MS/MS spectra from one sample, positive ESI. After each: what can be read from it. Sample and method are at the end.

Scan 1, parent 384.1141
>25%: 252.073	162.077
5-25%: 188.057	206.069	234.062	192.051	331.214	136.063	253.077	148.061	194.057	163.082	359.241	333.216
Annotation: Level 3: C14H17N5O8 | [M+H]+ | S-N6-succinyladenosine or isomer | O=C(O)CC(Nc1ncnc2c1ncn2C1OC(CO)C(O)C1O)C(=O)O. RT 45 s.
Peak assignments: 188.057 C8H6N5O+ | 252.073 C9H10N5O4+

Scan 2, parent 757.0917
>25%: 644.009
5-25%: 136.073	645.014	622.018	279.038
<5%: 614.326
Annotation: Not annotated. RT 68 s.

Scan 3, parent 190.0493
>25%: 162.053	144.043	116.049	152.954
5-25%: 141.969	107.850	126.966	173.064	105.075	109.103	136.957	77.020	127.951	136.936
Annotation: C10H8NO3+; most likely C10H7NO3 as [M+H]+. No structure assigned. RT 100 s.
Structure candidates for C10H7NO3 [M+H]+, most likely first: 0.10 Kynurenic acid, O=C(O)c1cc(=O)c2ccccc2[nH]1 | 0.04 8-hydroxy-2-quinolinecarboxylic acid, O=C(O)c1ccc2cccc(O)c2n1 | 0.03 3-Indoleglyoxylic acid, O=C(O)C(=O)c1c[nH]c2ccccc12 | 0.83 other
Peak assignments: 116.049 C8H6N+ | 144.043 C9H6NO+ | 162.053 C9H8NO2+

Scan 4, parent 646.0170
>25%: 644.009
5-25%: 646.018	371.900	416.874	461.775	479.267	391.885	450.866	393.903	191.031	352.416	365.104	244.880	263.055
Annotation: No confident match or formula. RT 139 s.

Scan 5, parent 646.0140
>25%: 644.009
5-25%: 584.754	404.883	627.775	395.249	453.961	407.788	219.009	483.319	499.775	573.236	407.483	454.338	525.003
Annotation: No annotation. RT 140 s.

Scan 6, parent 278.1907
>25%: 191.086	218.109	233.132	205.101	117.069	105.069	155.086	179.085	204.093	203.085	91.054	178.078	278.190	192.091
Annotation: Amitriptyline, C20H23N, [M+H]+, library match (level 2). SMILES c1ccc2c(c1)C(=CCCN(C)C)c1ccccc1CC2. RT 276 s.
Peak assignments: 91.054 C7H7+ benzyl/tropylium | 105.069 C8H9+ | 117.069 C9H9+ | 155.086 C12H11+ | 179.085 C14H11+ | 191.086 C15H11+ | 205.101 C16H13+ (piece *C=C1c2ccccc2CCc2ccccc21) | 233.132 C18H17+ | 278.190 C20H24N+ (precursor)

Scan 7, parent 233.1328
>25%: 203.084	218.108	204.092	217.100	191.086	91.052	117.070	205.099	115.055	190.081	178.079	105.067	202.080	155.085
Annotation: Ion formula C18H17+; adduct and structure open. RT 279 s.
Peak assignments: 115.055 C9H7+ | 117.070 C9H9+ | 155.085 C12H11+ | 191.086 C15H11+ | 203.084 C16H11+ | 205.099 C16H13+ | 217.100 C17H13+

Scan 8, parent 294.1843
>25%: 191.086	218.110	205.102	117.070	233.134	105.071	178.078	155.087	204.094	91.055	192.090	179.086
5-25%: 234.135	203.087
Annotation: Ion formula C20H24NO+; adduct and structure open. RT 286 s.
Peak assignments: 91.055 C7H7+ | 105.071 C8H9+ | 117.070 C9H9+ | 179.086 C14H11+ | 191.086 C15H11+ | 205.102 C16H13+ | 233.134 C18H17+

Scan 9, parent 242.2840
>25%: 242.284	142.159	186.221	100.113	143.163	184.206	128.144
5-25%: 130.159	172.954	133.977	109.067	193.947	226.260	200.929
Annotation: Ion formula C16H36N+; adduct and structure open. RT 289 s.
Peak assignments: 100.113 C6H14N+ | 128.144 C8H18N+ | 130.159 C8H20N+ | 142.159 C9H20N+ | 184.206 C12H26N+ | 186.221 C12H28N+ | 242.284 C16H36N+ (precursor)

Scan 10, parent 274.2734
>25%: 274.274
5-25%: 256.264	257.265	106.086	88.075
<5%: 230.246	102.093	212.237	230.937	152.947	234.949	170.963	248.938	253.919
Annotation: Ion formula C16H36NO2+; adduct and structure open. RT 313 s.
Structure candidates, most likely first: 0.26 Palmitic acid, CCCCCCCCCCCCCCCC(=O)O as [M+NH4]+ | 0.13 Lauryldiethanolamine, CCCCCCCCCCCCN(CCO)CCO as [M+H]+ | 0.61 other
Peak assignments: 88.075 C4H10NO+ | 106.086 C4H12NO2+ | 212.237 C14H30N+ | 230.246 C14H32NO+ | 256.264 C16H34NO+ | 274.274 C16H36NO2+ (precursor)

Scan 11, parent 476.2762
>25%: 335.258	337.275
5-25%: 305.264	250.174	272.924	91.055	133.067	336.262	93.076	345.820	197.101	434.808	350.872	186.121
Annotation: LPE 18:3, C23H42NO7P, [M+H]+; lysophosphatidylethanolamine by its class-specific fragments. Double-bond position and branching are not determined. RT 359 s.
Peak assignments: 91.055 C7H7+ | 335.258 C21H35O3+ | 337.275 C21H37O3+

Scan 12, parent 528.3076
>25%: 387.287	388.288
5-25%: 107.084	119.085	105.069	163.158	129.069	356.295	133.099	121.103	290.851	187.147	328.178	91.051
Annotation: Level 3: LPE 22:5 | C27H46NO7P | [M+H]+. The chain is known only by its carbons and double bonds. RT 383 s.
Peak assignments: 105.069 C8H9+ | 107.084 C8H11+ | 119.085 C9H11+ | 129.069 C10H9+ | 133.099 C10H13+ | 187.147 C14H19+ | 356.295 C24H38NO+ | 387.287 C25H39O3+

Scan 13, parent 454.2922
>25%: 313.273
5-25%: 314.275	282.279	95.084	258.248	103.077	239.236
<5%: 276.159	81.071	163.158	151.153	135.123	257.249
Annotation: [M+H]+ of LPE 16:0, C21H44NO7P (rule-based lipid annotation). RT 384 s.
Peak assignments: 81.071 C6H9+ | 95.084 C7H11+ | 103.077 C5H11O2+ | 239.236 C16H31O+ | 257.249 C16H33O2+ | 282.279 C18H36NO+ | 313.273 C19H37O3+

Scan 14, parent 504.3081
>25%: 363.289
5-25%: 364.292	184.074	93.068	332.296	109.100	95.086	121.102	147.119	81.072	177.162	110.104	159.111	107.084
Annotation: Ion formula C25H47NO7P+; adduct and structure open. RT 386 s.
Peak assignments: 93.068 C7H9+ | 95.086 C7H11+ | 107.084 C8H11+ | 109.100 C8H13+ | 121.102 C9H13+ | 177.162 C13H21+ | 332.296 C22H38NO+ | 363.289 C23H39O3+

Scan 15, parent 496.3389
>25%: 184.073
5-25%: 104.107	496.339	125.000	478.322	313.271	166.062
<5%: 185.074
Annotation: lysophosphatidylcholine; LPC 16:0; C24H50NO7P; [M+H]+. The spectrum gives chain length, not branching or attachment site. RT 391 s.
Peak assignments: 104.107 C5H14NO+ | 125.000 C2H6O4P+ | 166.062 C5H13NO3P+ | 184.073 C5H15NO4P+ | 313.271 C19H37O3+ | 496.339 C24H51NO7P+ (precursor)

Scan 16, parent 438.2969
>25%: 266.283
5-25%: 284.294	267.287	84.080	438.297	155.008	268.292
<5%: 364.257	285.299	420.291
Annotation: C21H45NO6P+; most likely C21H44NO6P as [M+H]+. No structure assigned. RT 400 s.
Peak assignments: 84.080 C5H10N+ | 266.283 C18H36N+ | 284.294 C18H38NO+ | 420.291 C21H43NO5P+ | 438.297 C21H45NO6P+ (precursor)

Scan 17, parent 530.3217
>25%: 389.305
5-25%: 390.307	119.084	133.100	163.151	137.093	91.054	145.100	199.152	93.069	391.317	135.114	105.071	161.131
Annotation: Level 3: LPE 22:4 | C27H48NO7P | [M+H]+. Double-bond position and branching are not determined. RT 401 s.
Peak assignments: 91.054 C7H7+ | 93.069 C7H9+ | 105.071 C8H9+ | 119.084 C9H11+ | 133.100 C10H13+ | 145.100 C11H13+ | 161.131 C12H17+ | 389.305 C25H41O3+ | 391.317 C25H43O3+

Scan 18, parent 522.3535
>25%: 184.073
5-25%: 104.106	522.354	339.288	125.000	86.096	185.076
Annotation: Fragments are those of a lysophosphatidylcholine. Mass fits LPC 18:1, C26H52NO7P, as [M+H]+. The chain is known only by its carbons and double bonds. RT 402 s.
Peak assignments: 86.096 C5H12N+ | 104.106 C5H14NO+ | 125.000 C2H6O4P+ | 184.073 C5H15NO4P+ | 339.288 C21H39O3+ | 522.354 C26H53NO7P+ (precursor)

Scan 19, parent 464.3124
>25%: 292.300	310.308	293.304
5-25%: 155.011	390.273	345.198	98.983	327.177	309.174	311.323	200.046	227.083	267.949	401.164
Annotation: Ion formula C23H47NO6P+; adduct and structure open. RT 411 s.
Peak assignments: 98.983 H4O4P+ | 200.046 C8H11NO3P+ | 292.300 C20H38N+ | 310.308 C20H40NO+ | 390.273 C20H41NO4P+

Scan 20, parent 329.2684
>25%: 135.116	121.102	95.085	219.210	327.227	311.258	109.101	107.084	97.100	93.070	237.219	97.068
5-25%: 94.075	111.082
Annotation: C19H37O4+; most likely C19H36O4 as [M+H]+. No structure assigned. RT 449 s.
Peak assignments: 93.070 C7H9+ | 95.085 C7H11+ | 97.100 C7H13+ | 107.084 C8H11+ | 109.101 C8H13+ | 111.082 C7H11O+ | 121.102 C9H13+ | 135.116 C10H15+ | 219.210 C16H27+ | 237.219 C16H29O+ | 311.258 C19H35O3+

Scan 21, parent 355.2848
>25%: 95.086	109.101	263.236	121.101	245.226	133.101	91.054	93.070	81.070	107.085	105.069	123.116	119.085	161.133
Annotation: C21H39O4+; most likely C21H38O4 as [M+H]+. No structure assigned. RT 462 s.
Peak assignments: 81.070 C6H9+ | 91.054 C7H7+ | 93.070 C7H9+ | 95.086 C7H11+ | 105.069 C8H9+ | 107.085 C8H11+ | 109.101 C8H13+ | 119.085 C9H11+ | 121.101 C9H13+ | 123.116 C9H15+ | 133.101 C10H13+ | 161.133 C12H17+ | 245.226 C18H29+ | 263.236 C18H31O+

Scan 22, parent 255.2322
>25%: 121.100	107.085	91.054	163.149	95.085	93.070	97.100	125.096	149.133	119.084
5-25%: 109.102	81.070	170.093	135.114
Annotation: Ion formula C16H31O2+; adduct and structure open. RT 484 s.
Peak assignments: 81.070 C6H9+ | 91.054 C7H7+ | 93.070 C7H9+ | 95.085 C7H11+ | 97.100 C7H13+ | 107.085 C8H11+ | 109.102 C8H13+ | 119.084 C9H11+ | 121.100 C9H13+ | 125.096 C8H13O+

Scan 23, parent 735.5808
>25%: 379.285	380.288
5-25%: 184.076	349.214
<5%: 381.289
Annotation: Ion formula C42H80NaO8+; adduct and structure open. RT 493 s.

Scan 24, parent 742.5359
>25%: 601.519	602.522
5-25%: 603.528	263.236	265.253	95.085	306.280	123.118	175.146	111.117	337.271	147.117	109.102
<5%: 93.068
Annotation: Level 3: PE 36:3 | C41H76NO8P | [M+H]+. Only the total of carbons and double bonds is known. RT 506 s.
Peak assignments: 95.085 C7H11+ | 109.102 C8H13+ | 111.117 C8H15+ | 123.118 C9H15+ | 147.117 C11H15+ | 175.146 C13H19+ | 263.236 C18H31O+ | 265.253 C18H33O+ | 306.280 C20H36NO+ | 337.271 C21H37O3+ | 601.519 C39H69O4+

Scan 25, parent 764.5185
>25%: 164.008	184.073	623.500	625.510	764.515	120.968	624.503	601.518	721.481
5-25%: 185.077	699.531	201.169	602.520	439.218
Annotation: Ion formula C41H76NNaO8P+; adduct and structure open. RT 515 s.
Peak assignments: 120.968 C2H2O4P+ | 164.008 C2H8NNaO4P+ | 699.531 C40H76O7P+ | 721.481 C39H71NaO8P+ | 764.515 C41H76NNaO8P+ (precursor)

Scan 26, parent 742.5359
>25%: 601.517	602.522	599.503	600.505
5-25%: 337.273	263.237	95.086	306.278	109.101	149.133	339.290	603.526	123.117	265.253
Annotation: Level 3: PE 36:3 | C41H76NO8P | [M+H]+. Only the total of carbons and double bonds is known. RT 544 s.
Peak assignments: 95.086 C7H11+ | 109.101 C8H13+ | 123.117 C9H15+ | 149.133 C11H17+ | 263.237 C18H31O+ | 265.253 C18H33O+ | 306.278 C20H36NO+ | 337.273 C21H37O3+ | 339.290 C21H39O3+ | 599.503 C39H67O4+ | 601.517 C39H69O4+ | 602.522 C35H73NO4P+

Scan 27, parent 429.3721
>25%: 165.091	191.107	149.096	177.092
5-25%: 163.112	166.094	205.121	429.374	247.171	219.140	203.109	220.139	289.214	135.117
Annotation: Ion formula C29H49O2+; adduct and structure open. RT 626 s.
Peak assignments: 135.117 C10H15+ | 149.096 C10H13O+ | 163.112 C11H15O+ | 165.091 C10H13O2+ | 177.092 C11H13O2+ | 191.107 C12H15O2+ | 205.121 C13H17O2+ | 219.140 C14H19O2+ | 247.171 C16H23O2+ | 289.214 C19H29O2+ | 429.374 C29H49O2+ (precursor)

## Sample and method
Species: Homo sapiens
MS platform: maXis
Preparation in this study: Breast milk extracted with different solvents; C18 reversed-phase UHPLC, Bruker maXis Impact, positive mode LC-MS/MS.
This injection: material: breast milk; method: C18 RP-UHPLC, positive mode, maXis Impact
Project: Breast Milk metabolomics - Solvent Screen
Tags: Breast Milk
Accession: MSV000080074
